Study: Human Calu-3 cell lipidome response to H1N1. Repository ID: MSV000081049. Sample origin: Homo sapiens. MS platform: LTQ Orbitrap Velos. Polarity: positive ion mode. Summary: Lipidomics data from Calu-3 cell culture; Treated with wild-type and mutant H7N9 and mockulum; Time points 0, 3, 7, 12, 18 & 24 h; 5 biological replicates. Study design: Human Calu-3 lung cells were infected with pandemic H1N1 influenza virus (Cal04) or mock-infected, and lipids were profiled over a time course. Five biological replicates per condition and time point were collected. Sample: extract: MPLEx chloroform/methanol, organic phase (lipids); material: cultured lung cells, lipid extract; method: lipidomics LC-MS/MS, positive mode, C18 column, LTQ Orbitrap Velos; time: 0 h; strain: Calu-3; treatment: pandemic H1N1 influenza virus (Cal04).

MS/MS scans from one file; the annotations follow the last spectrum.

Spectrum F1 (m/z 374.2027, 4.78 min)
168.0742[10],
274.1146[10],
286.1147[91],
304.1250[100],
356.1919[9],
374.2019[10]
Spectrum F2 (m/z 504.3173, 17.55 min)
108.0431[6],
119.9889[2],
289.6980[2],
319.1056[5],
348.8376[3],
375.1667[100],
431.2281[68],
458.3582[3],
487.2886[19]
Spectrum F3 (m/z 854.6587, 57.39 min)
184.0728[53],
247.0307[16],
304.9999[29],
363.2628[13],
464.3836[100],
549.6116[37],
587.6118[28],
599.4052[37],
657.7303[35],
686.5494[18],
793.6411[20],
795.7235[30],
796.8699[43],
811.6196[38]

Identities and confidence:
F1 (374.2027): Best formula C21H25F2N3O as [M+H]+; not identified further.
Fragment ions: 274.1146 C15H14F2N3+; 286.1147 C16H14F2N3+; 304.1250 C16H16F2N3O+; 356.1919 C21H24F2N3+; 374.2019 C21H26F2N3O+ (precursor)
F2 (504.3173): Formula only (level 4): C25H42O9, [M+NH4]+.
Fragment ions: 375.1667 C17H27O9+; 431.2281 C21H35O9+; 487.2886 C25H43O9+
F3 (854.6587): Formula only (level 4): ion C49H93NO8P+; adduct uncertain.
Fragment ions: 184.0728 C5H15NO4P+; 464.3836 C29H52O4+•; 587.6118 C41H79O+; 599.4052 C33H60O7P+; 657.7303 C47H93+; 686.5494 C39H77NO6P+; 811.6196 C47H88O8P+
